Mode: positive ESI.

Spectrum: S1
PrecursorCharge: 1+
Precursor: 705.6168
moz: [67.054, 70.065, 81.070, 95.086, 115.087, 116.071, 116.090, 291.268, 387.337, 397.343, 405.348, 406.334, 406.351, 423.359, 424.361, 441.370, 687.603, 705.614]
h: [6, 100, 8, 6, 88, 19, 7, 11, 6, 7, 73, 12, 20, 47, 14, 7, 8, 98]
ion: ["C5H7+", "C4H8N+", "C6H9+", "C7H11+", "C5H11N2O+", "C5H10NO2+", null, "C20H35O+", "C25H43N2O+", "C23H45N2O3+", "C25H45N2O2+", "C25H44NO3+", null, "C25H47N2O3+", null, "C25H49N2O4+", "C43H79N2O4+ loss of H2O", "C43H81N2O5+ (precursor)"]
Assignment: C43H81N2O5+; most likely C43H80N2O5 as [M+H]+. No structure assigned. Likely class: Carboxylic acids and derivatives. (p = 0.97). Retention 21.0 min.
Candidates for C43H80N2O5 [M+H]+, with the chance of each: CCCCCCCCC=CCCCCCCCC(=O)OC(CCCCCCCC=CCCCCCCCC)CC(=O)NC(CCCN)C(=O)O (in silico) (0.16); something else (0.84)

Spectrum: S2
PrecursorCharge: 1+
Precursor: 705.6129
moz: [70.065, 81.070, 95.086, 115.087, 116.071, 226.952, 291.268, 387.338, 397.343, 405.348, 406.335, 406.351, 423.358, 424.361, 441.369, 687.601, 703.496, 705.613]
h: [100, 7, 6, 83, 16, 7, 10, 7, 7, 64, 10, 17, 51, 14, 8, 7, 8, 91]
ion: ["C4H8N+", "C6H9+", "C7H11+", "C5H11N2O+", "C5H10NO2+", null, "C20H35O+", "C25H43N2O+", "C23H45N2O3+", "C25H45N2O2+", null, null, "C25H47N2O3+", null, "C25H49N2O4+", "C43H79N2O4+ loss of H2O", null, "C43H81N2O5+ (precursor)"]
Assignment: C43H81N2O5+; most likely C43H80N2O5 as [M+H]+. No structure assigned. Likely class: Carboxylic acids and derivatives. (p = 0.97). Retention 21.1 min.
Candidates for C43H80N2O5 [M+H]+, with the chance of each: CCCCCCCCC=CCCCCCCCC(=O)OC(CCCCCCCC=CCCCCCCCC)CC(=O)NC(CCCN)C(=O)O (in silico) (0.16); something else (0.84)

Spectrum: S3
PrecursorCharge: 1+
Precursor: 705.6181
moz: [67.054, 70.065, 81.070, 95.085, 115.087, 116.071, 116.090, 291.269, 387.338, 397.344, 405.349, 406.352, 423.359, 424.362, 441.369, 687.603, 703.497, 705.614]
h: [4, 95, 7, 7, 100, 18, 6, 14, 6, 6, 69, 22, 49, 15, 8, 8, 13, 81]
ion: ["C5H7+", "C4H8N+", "C6H9+", "C7H11+", "C5H11N2O+", "C5H10NO2+", null, "C20H35O+", "C25H43N2O+", "C23H45N2O3+", "C25H45N2O2+", null, "C25H47N2O3+", null, "C25H49N2O4+", "C43H79N2O4+ loss of H2O", null, "C43H81N2O5+ (precursor)"]
Assignment: C43H81N2O5+; most likely C43H80N2O5 as [M+H]+. No structure assigned. Likely class: Carboxylic acids and derivatives. (p = 0.97). Retention 21.1 min.
Candidates for C43H80N2O5 [M+H]+, with the chance of each: CCCCCCCCC=CCCCCCCCC(=O)OC(CCCCCCCC=CCCCCCCCC)CC(=O)NC(CCCN)C(=O)O (in silico) (0.16); something else (0.84)

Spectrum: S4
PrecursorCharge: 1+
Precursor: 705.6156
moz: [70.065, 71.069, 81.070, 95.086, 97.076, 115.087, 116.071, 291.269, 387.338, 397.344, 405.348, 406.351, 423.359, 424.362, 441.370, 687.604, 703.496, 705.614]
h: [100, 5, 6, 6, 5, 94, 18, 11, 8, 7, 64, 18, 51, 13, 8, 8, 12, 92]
ion: ["C4H8N+", null, "C6H9+", "C7H11+", "C5H9N2+", "C5H11N2O+", "C5H10NO2+", "C20H35O+", "C25H43N2O+", "C23H45N2O3+", "C25H45N2O2+", null, "C25H47N2O3+", null, "C25H49N2O4+", "C43H79N2O4+ loss of H2O", null, "C43H81N2O5+ (precursor)"]
Assignment: C43H81N2O5+; most likely C43H80N2O5 as [M+H]+. No structure assigned. Likely class: Carboxylic acids and derivatives. (p = 0.97). Retention 21.1 min.
Candidates for C43H80N2O5 [M+H]+, with the chance of each: CCCCCCCCC=CCCCCCCCC(=O)OC(CCCCCCCC=CCCCCCCCC)CC(=O)NC(CCCN)C(=O)O (in silico) (0.16); something else (0.84)

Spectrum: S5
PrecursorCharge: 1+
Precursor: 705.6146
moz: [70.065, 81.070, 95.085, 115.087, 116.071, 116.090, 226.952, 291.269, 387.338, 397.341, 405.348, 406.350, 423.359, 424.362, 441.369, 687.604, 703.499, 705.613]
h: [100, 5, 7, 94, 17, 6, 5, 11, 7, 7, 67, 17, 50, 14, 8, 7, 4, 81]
ion: ["C4H8N+", "C6H9+", "C7H11+", "C5H11N2O+", "C5H10NO2+", null, null, "C20H35O+", "C25H43N2O+", "C23H45N2O3+", "C25H45N2O2+", null, "C25H47N2O3+", null, "C25H49N2O4+", "C43H79N2O4+ loss of H2O", null, "C43H81N2O5+ (precursor)"]
Assignment: C43H81N2O5+; most likely C43H80N2O5 as [M+H]+. No structure assigned. Likely class: Carboxylic acids and derivatives. (p = 0.97). Retention 21.1 min.
Candidates for C43H80N2O5 [M+H]+, with the chance of each: CCCCCCCCC=CCCCCCCCC(=O)OC(CCCCCCCC=CCCCCCCCC)CC(=O)NC(CCCN)C(=O)O (in silico) (0.16); something else (0.84)

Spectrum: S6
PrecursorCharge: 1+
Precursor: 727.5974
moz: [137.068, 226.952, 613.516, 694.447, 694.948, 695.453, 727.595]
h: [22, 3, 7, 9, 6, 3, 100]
ion: ["C5H10N2NaO+", null, "C38H70NaO4+ loss of C5H10N2O", null, null, null, "C43H80N2NaO5+ (precursor)"]
Assignment: C43H80N2NaO5+; most likely C43H80N2O5 as [M+Na]+. No structure assigned. This ion alone may not settle the call. (p = 0.90). Retention 21.2 min.

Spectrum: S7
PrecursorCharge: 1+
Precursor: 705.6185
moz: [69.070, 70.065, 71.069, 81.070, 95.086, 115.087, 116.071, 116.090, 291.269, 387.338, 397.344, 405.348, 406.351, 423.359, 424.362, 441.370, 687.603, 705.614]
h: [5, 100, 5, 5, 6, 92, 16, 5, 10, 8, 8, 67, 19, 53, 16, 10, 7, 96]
ion: ["C5H9+", "C4H8N+", null, "C6H9+", "C7H11+", "C5H11N2O+", "C5H10NO2+", null, "C20H35O+", "C25H43N2O+", "C23H45N2O3+", "C25H45N2O2+", null, "C25H47N2O3+", null, "C25H49N2O4+", "C43H79N2O4+ loss of H2O", "C43H81N2O5+ (precursor)"]
Assignment: C43H81N2O5+; most likely C43H80N2O5 as [M+H]+. No structure assigned. Likely class: Carboxylic acids and derivatives. (p = 0.97). Retention 21.2 min.
Candidates for C43H80N2O5 [M+H]+, with the chance of each: CCCCCCCCC=CCCCCCCCC(=O)OC(CCCCCCCC=CCCCCCCCC)CC(=O)NC(CCCN)C(=O)O (in silico) (0.16); something else (0.84)

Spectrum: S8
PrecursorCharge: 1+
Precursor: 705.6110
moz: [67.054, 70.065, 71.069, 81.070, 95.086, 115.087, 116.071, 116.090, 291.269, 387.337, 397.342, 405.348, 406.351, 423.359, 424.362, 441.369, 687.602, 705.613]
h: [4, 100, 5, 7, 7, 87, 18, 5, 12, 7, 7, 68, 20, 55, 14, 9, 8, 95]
ion: ["C5H7+", "C4H8N+", null, "C6H9+", "C7H11+", "C5H11N2O+", "C5H10NO2+", null, "C20H35O+", "C25H43N2O+", "C23H45N2O3+", "C25H45N2O2+", null, "C25H47N2O3+", null, "C25H49N2O4+", "C43H79N2O4+ loss of H2O", "C43H81N2O5+ (precursor)"]
Assignment: C43H81N2O5+; most likely C43H80N2O5 as [M+H]+. No structure assigned. Likely class: Carboxylic acids and derivatives. (p = 0.97). Retention 21.2 min.
Candidates for C43H80N2O5 [M+H]+, with the chance of each: CCCCCCCCC=CCCCCCCCC(=O)OC(CCCCCCCC=CCCCCCCCC)CC(=O)NC(CCCN)C(=O)O (in silico) (0.16); something else (0.84)

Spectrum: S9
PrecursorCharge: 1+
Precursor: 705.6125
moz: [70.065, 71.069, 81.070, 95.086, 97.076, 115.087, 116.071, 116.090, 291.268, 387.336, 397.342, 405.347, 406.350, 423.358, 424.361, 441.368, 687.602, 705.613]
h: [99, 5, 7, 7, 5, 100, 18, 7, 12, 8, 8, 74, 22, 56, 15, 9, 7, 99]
ion: ["C4H8N+", null, "C6H9+", "C7H11+", "C5H9N2+", "C5H11N2O+", "C5H10NO2+", null, "C20H35O+", "C25H43N2O+", "C23H45N2O3+", "C25H45N2O2+", null, "C25H47N2O3+", null, "C25H49N2O4+", "C43H79N2O4+ loss of H2O", "C43H81N2O5+ (precursor)"]
Assignment: C43H81N2O5+; most likely C43H80N2O5 as [M+H]+. No structure assigned. Likely class: Carboxylic acids and derivatives. (p = 0.97). Retention 21.3 min.
Candidates for C43H80N2O5 [M+H]+, with the chance of each: CCCCCCCCC=CCCCCCCCC(=O)OC(CCCCCCCC=CCCCCCCCC)CC(=O)NC(CCCN)C(=O)O (in silico) (0.16); something else (0.84)

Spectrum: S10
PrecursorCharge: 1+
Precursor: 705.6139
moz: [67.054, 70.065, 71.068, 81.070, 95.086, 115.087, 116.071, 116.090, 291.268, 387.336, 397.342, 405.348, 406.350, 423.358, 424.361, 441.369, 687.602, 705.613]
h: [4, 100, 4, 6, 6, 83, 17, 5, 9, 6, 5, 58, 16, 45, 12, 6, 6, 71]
ion: ["C5H7+", "C4H8N+", null, "C6H9+", "C7H11+", "C5H11N2O+", "C5H10NO2+", null, "C20H35O+", "C25H43N2O+", "C23H45N2O3+", "C25H45N2O2+", null, "C25H47N2O3+", null, "C25H49N2O4+", "C43H79N2O4+ loss of H2O", "C43H81N2O5+ (precursor)"]
Assignment: C43H81N2O5+; most likely C43H80N2O5 as [M+H]+. No structure assigned. Likely class: Carboxylic acids and derivatives. (p = 0.97). Retention 21.3 min.
Candidates for C43H80N2O5 [M+H]+, with the chance of each: CCCCCCCCC=CCCCCCCCC(=O)OC(CCCCCCCC=CCCCCCCCC)CC(=O)NC(CCCN)C(=O)O (in silico) (0.16); something else (0.84)

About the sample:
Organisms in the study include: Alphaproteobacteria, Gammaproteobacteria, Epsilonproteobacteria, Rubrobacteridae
Instrument: maXis
Extract: acetone extract of biomass
Material: bacterial cells
Method: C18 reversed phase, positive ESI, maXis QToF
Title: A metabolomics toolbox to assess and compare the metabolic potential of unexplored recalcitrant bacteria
